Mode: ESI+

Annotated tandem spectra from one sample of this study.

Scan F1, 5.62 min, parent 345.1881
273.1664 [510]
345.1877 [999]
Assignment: C15H30NaO7+; most likely C15H30O7 as [M+Na]+. No structure assigned.
Possible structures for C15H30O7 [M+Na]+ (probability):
CCCCOCCOCCOCCOCCOCCC(=O)O 46%
CC(O)COC(C)COC(C)COC(C)COCCC(=O)O 4%
something else 50%
Peak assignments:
345.1877 precursor
273.1664 C12H26NaO5+

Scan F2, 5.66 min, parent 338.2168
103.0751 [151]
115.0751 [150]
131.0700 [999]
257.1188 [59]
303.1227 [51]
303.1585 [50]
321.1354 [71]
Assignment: C15H32NO7+; most likely C15H28O7 as [M+NH4]+. No structure assigned.
Peak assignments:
131.0700 C6H11O3+
115.0751 C6H11O2+
103.0751 C5H11O2+

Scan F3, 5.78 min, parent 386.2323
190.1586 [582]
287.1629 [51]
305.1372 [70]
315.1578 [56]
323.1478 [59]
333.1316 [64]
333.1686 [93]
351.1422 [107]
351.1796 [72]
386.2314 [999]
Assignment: The ion is C23H32NO4+. This ion alone may not settle the call.
Peak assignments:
386.2314 precursor
315.1578 C19H23O4+
287.1629 C18H23O3+
190.1586 C13H20N+

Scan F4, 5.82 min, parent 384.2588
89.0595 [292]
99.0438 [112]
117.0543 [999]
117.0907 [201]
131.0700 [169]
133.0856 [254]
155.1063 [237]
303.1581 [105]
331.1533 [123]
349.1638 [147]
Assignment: C17H38NO8+; most likely C17H34O8 as [M+NH4]+. No structure assigned. Likely class: Carboxylic acids and derivatives.
Peak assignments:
155.1063 C9H15O2+
131.0700 C6H11O3+
117.0907 C6H13O2+
117.0543 C5H9O3+
99.0438 C5H7O2+
89.0595 C4H9O2+

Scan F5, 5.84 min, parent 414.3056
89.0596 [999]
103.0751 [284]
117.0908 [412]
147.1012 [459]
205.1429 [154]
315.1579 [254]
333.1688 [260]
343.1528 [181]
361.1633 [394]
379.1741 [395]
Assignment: C19H44NO8+; most likely C19H40O8 as [M+NH4]+. No structure assigned. Likely class: Organooxygen compounds.
Possible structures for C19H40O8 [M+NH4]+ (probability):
OCCCOCCCOCCCOCCCOCCCOCCOCCO (in silico) 10%
something else 90%
Peak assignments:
205.1429 C10H21O4+
147.1012 C7H15O3+
117.0908 C6H13O2+
103.0751 C5H11O2+
89.0596 C4H9O2+

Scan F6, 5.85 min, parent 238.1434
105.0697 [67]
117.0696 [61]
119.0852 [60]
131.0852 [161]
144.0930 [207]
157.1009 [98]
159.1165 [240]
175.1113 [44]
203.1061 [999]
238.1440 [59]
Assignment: C13H20NO3+; most likely C13H16O3 as [M+NH4]+. No structure assigned.
Peak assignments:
238.1440 precursor
203.1061 C13H15O2+
175.1113 C12H15O+
157.1009 C12H13+
144.0930 C11H12+•
131.0852 C10H11+
119.0852 C9H11+
117.0696 C9H9+
105.0697 C8H9+

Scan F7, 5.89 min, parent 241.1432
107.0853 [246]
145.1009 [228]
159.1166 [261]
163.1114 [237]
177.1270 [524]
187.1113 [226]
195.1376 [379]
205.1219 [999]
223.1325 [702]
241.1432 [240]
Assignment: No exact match. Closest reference: 3-Butylidene-6,7-dihydroxy-4,5,6,7-tetrahydro-2-benzofuran-1(3H)-one, CCC=Cc1oc(O)c2c1CCC(O)C2O ([M+H]+ 225.1121), shifted by +16.0313 (+CH4). Ion C13H21O4+, neutral C13H20O4. The link is tentative.
Peak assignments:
241.1432 precursor
223.1325 C13H19O3+
205.1219 C13H17O2+
195.1376 C12H19O2+
177.1270 C12H17O+
163.1114 C11H15O+
107.0853 C8H11+

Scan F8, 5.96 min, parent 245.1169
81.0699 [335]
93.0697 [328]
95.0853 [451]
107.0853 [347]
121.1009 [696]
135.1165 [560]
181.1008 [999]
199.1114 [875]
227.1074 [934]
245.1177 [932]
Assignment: The ion is C15H17O3+.
Peak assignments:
245.1177 precursor
199.1114 C14H15O+
181.1008 C14H13+
107.0853 C8H11+
95.0853 C7H11+
93.0697 C7H9+
81.0699 C6H9+

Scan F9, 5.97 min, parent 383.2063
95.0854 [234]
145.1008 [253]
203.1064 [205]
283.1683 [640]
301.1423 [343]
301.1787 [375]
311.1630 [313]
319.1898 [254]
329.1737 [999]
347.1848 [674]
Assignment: The ion is C20H31O7+.
Peak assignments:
347.1848 C20H27O5+
329.1737 C20H25O4+
319.1898 C19H27O4+
311.1630 C20H23O3+
301.1787 C19H25O3+
301.1423 C18H21O4+
283.1683 C19H23O2+
203.1064 C13H15O2+
95.0854 C7H11+

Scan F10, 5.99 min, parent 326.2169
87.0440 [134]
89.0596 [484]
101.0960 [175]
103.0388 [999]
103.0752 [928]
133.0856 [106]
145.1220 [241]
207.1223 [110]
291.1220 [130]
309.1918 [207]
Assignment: C14H32NO7+; most likely C14H28O7 as [M+NH4]+. No structure assigned.
Possible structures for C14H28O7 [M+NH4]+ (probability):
2-[2-[2-[2-(2-butoxyethoxy)ethoxy]ethoxy]ethoxy]acetic acid, CCCCOCCOCCOCCOCCOCC(=O)O 46%
something else 54%
Peak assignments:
207.1223 C9H19O5+
145.1220 C8H17O2+
103.0752 C5H11O2+
103.0388 C4H7O3+
101.0960 C6H13O+
89.0596 C4H9O2+
87.0440 C4H7O2+

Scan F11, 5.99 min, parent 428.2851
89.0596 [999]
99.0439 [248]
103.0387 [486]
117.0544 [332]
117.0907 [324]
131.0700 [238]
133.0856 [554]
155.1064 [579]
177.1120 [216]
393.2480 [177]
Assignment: C19H42NO9+; most likely C19H38O9 as [M+NH4]+. No structure assigned.
Peak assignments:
393.2480 C19H37O8+
177.1120 C8H17O4+
155.1064 C9H15O2+
131.0700 C6H11O3+
117.0907 C6H13O2+
117.0544 C5H9O3+
103.0387 C4H7O3+
99.0439 C5H7O2+
89.0596 C4H9O2+

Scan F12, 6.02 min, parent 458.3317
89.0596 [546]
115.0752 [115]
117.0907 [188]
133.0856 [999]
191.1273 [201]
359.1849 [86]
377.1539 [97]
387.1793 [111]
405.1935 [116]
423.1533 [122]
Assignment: C21H48NO9+; most likely C21H44O9 as [M+NH4]+. No structure assigned.
Possible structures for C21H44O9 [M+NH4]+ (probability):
CC(CO)OCC(C)OCC(C)OCC(C)OCC(C)OCCOCCOCCO (in silico) 4%
CC(CO)OCC(C)OCC(C)OCC(C)OCC(C)OCC(C)OCC(O)CO 3%
OCCCOCCCOCCCOCCCOCCCOCCCOCC(O)CO (in silico) 3%
something else 90%
Peak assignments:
191.1273 C9H19O4+
117.0907 C6H13O2+
115.0752 C6H11O2+
89.0596 C4H9O2+

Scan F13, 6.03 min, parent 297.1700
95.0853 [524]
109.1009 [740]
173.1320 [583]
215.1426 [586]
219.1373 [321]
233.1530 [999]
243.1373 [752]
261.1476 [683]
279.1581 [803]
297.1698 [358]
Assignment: The ion is C16H25O5+.
Peak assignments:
297.1698 precursor
279.1581 C16H23O4+
261.1476 C16H21O3+
243.1373 C16H19O2+
233.1530 C15H21O2+
219.1373 C14H19O2+
215.1426 C15H19O+
173.1320 C13H17+
109.1009 C8H13+
95.0853 C7H11+

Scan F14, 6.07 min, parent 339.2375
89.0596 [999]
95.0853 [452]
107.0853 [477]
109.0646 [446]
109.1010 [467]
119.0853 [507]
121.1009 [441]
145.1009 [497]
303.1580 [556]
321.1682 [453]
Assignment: C16H35O7+; most likely C16H34O7 as [M+H]+. No structure assigned. Likely class: Organooxygen compounds.
Possible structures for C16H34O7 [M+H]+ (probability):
CCCCOCCOCCOCCOCCOCCOCCO 20%
something else 80%
Peak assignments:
119.0853 C9H11+
109.1010 C8H13+
109.0646 C7H9O+
107.0853 C8H11+
95.0853 C7H11+
89.0596 C4H9O2+

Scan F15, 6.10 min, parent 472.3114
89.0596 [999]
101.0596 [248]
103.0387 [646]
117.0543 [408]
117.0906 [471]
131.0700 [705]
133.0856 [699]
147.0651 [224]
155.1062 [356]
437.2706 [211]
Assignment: C21H46NO10+; most likely C21H42O10 as [M+NH4]+. No structure assigned.
Possible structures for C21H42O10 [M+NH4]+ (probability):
C=CCOCCOCCOCCOCCOCCOCCOCCOCCOCCO 28%
CCCCOC(=O)CCOCCOCCOCCOCCOCCOCCOCCO 6%
something else 66%
Peak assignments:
155.1062 C9H15O2+
147.0651 C6H11O4+
131.0700 C6H11O3+
117.0906 C6H13O2+
117.0543 C5H9O3+
103.0387 C4H7O3+
101.0596 C5H9O2+
89.0596 C4H9O2+

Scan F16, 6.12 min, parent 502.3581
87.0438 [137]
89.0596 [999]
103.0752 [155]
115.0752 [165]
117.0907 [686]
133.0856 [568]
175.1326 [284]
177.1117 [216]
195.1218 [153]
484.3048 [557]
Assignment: C23H52NO10+; most likely C23H48O10 as [M+NH4]+. No structure assigned.
Possible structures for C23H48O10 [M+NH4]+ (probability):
CC(CO)OCC(C)OCC(C)OCC(C)OCC(C)OCCOCCOCCOCCO (in silico) 13%
something else 87%
Peak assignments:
195.1218 C8H19O5+
177.1117 C8H17O4+
175.1326 C9H19O3+
117.0907 C6H13O2+
115.0752 C6H11O2+
103.0752 C5H11O2+
89.0596 C4H9O2+
87.0438 C4H7O2+

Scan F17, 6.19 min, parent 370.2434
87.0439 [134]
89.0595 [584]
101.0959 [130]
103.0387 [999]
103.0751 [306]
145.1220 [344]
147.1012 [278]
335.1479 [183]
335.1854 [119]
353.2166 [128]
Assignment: C16H36NO8+; most likely C16H32O8 as [M+NH4]+. No structure assigned.
Possible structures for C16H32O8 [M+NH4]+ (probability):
CCCCOCCOCCOCCOCCOCCOCC(=O)O 43%
something else 57%
Peak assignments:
353.2166 C16H33O8+
147.1012 C7H15O3+
145.1220 C8H17O2+
103.0751 C5H11O2+
103.0387 C4H7O3+
101.0959 C6H13O+
89.0595 C4H9O2+
87.0439 C4H7O2+

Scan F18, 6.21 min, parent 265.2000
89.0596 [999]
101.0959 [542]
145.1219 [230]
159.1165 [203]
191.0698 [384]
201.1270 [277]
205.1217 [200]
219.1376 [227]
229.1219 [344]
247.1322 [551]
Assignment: C13H29O5+; most likely C13H28O5 as [M+H]+. No structure assigned.
Peak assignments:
145.1219 C8H17O2+
101.0959 C6H13O+
89.0596 C4H9O2+

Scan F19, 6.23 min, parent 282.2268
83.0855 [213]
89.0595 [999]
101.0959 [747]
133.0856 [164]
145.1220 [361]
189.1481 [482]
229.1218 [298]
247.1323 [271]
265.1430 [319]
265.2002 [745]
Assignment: C13H32NO5+; most likely C13H28O5 as [M+NH4]+. No structure assigned. Likely class: Organooxygen compounds.
Possible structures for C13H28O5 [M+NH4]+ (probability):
1-[2-[2-(2-butoxyethoxy)ethoxy]ethoxy]propan-2-ol, CCCCOCCOCCOCCOCC(C)O 18%
3-[2-[2-(2-butoxyethoxy)ethoxy]ethoxy]propan-1-ol, CCCCOCCOCCOCCOCCCO (in silico) 5%
something else 77%
Peak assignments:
265.2002 C13H29O5+
189.1481 C10H21O3+
145.1220 C8H17O2+
101.0959 C6H13O+
89.0595 C4H9O2+
83.0855 C6H11+

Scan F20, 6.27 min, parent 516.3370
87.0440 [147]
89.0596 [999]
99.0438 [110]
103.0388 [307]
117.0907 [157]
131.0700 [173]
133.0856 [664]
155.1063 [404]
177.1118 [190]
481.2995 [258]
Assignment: C23H50NO11+; most likely C23H46O11 as [M+NH4]+. No structure assigned.
Possible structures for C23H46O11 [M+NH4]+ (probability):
C=CCOCCOCCOCCOCCOCCOCCOCCOCCOCCOCCO 22%
something else 78%
Peak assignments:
481.2995 C23H45O10+
177.1118 C8H17O4+
155.1063 C9H15O2+
131.0700 C6H11O3+
117.0907 C6H13O2+
103.0388 C4H7O3+
99.0438 C5H7O2+
89.0596 C4H9O2+
87.0440 C4H7O2+

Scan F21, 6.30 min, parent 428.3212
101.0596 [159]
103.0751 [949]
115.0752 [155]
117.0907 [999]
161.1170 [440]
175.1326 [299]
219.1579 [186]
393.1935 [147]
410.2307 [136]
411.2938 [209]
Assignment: C20H46NO8+; most likely C20H42O8 as [M+NH4]+. No structure assigned.
Peak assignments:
411.2938 C20H43O8+
219.1579 C11H23O4+
175.1326 C9H19O3+
161.1170 C8H17O3+
117.0907 C6H13O2+
115.0752 C6H11O2+
103.0751 C5H11O2+
101.0596 C5H9O2+

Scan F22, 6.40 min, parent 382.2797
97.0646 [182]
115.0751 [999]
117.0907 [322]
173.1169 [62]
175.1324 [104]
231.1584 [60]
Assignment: C18H40NO7+; most likely C18H36O7 as [M+NH4]+. No structure assigned.
Possible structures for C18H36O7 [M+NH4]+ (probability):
CC(O)COC(C)COC(C)COC(C)COC(C)COCC1CO1 (in silico) 7%
CC(O)COC(C)COCC(C)OCC(C)OCC1COC(C)(C)O1 4%
CC(=O)COCC(C)OCC(C)OCC(C)OCC(C)OCC(C)O (in silico) 3%
something else 86%
Peak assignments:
175.1324 C9H19O3+
173.1169 C9H17O3+
117.0907 C6H13O2+
115.0751 C6H11O2+
97.0646 C6H9O+

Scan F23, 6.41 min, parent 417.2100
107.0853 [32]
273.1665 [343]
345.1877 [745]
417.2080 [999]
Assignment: C18H34NaO9+; most likely C18H34O9 as [M+Na]+. No structure assigned. Likely class: Carboxylic acids and derivatives.
Possible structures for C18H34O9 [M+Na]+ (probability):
O=C(O)CCOCCCOCCCOCCCOCCCOCCC(=O)O (in silico) 15%
C=CCOCCOCCOCCOCCOCCOCCOCCC(=O)O 8%
something else 77%
Peak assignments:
417.2080 precursor
345.1877 C15H30NaO7+
273.1665 C12H26NaO5+
107.0853 C8H11+

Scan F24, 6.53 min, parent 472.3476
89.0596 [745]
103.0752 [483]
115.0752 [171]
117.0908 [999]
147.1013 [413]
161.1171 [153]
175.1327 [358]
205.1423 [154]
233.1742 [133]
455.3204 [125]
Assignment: C22H50NO9+; most likely C22H46O9 as [M+NH4]+. No structure assigned. Likely class: Organooxygen compounds.
Possible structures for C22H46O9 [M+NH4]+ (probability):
OCCCOCCCOCCCOCCCOCCCOCCCOCCOCCO (in silico) 9%
CC(CO)OCC(C)OCC(C)OCC(C)OCC(C)OCC(C)OCCOCCO (in silico) 3%
something else 88%
Peak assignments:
455.3204 C22H47O9+
233.1742 C12H25O4+
205.1423 C10H21O4+
175.1327 C9H19O3+
161.1171 C8H17O3+
147.1013 C7H15O3+
117.0908 C6H13O2+
115.0752 C6H11O2+
103.0752 C5H11O2+
89.0596 C4H9O2+

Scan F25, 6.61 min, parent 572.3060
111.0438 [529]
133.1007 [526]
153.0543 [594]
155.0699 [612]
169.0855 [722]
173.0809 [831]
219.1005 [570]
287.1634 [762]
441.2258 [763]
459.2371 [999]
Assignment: The ion is C28H46NO11+.
Peak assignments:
459.2371 C26H35O7+
441.2258 C26H33O6+
287.1634 C18H23O3+
219.1005 C13H15O3+
173.0809 C8H13O4+
169.0855 C9H13O3+
155.0699 C8H11O3+
153.0543 C8H9O3+
111.0438 C6H7O2+

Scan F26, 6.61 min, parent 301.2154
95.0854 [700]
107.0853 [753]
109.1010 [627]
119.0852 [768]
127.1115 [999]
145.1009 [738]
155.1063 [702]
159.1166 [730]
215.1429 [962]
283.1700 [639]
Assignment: The ion is C20H29O2+.
Peak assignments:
215.1429 C15H19O+
155.1063 C9H15O2+
127.1115 C8H15O+
119.0852 C9H11+
109.1010 C8H13+
107.0853 C8H11+
95.0854 C7H11+

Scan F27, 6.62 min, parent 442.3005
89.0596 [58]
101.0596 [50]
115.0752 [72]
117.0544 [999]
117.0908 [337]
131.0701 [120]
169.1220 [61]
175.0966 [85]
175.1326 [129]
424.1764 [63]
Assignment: C20H44NO9+; most likely C20H40O9 as [M+NH4]+. No structure assigned.
Peak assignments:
175.1326 C9H19O3+
175.0966 C8H15O4+
169.1220 C10H17O2+
131.0701 C6H11O3+
117.0908 C6H13O2+
117.0544 C5H9O3+
115.0752 C6H11O2+
101.0596 C5H9O2+
89.0596 C4H9O2+

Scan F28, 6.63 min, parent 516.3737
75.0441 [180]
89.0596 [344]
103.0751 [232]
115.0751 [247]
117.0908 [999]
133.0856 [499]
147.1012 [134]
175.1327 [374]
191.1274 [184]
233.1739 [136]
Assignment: C24H54NO10+; most likely C24H50O10 as [M+NH4]+. No structure assigned.
Peak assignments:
233.1739 C12H25O4+
191.1274 C9H19O4+
175.1327 C9H19O3+
147.1012 C7H15O3+
117.0908 C6H13O2+
115.0751 C6H11O2+
103.0751 C5H11O2+
89.0596 C4H9O2+
75.0441 C3H7O2+

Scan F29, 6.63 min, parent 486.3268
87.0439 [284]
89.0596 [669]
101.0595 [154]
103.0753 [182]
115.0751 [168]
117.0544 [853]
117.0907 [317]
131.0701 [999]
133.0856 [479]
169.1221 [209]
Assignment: C22H48NO10+; most likely C22H44O10 as [M+NH4]+. No structure assigned.
Possible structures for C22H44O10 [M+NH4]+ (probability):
CCOC(=O)CCOCCOCCOCCOCCOCCOCCOCCOC(C)C 7%
COCCOCCOCCOCCOCCOCCOCCOCCC(=O)OC(C)(C)C 4%
something else 89%
Peak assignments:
169.1221 C10H17O2+
131.0701 C6H11O3+
117.0907 C6H13O2+
117.0544 C5H9O3+
115.0751 C6H11O2+
103.0753 C5H11O2+
101.0595 C5H9O2+
89.0596 C4H9O2+
87.0439 C4H7O2+

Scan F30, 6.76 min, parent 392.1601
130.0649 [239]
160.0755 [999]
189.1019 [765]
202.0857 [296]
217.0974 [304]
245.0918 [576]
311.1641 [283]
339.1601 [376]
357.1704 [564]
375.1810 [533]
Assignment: C22H22N3O4+; most likely C22H21N3O4 as [M+H]+. No structure assigned.
Possible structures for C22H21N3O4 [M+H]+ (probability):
N#CCCOc1ccc(C2OC(c3c[nH]c4ccccc34)C(=O)NC2CO)cc1 22%
something else 78%
Peak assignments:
245.0918 C13H13N2O3+
217.0974 C12H13N2O2+
202.0857 C12H12NO2+
189.1019 C11H13N2O+
160.0755 C10H10NO+
130.0649 C9H8N+
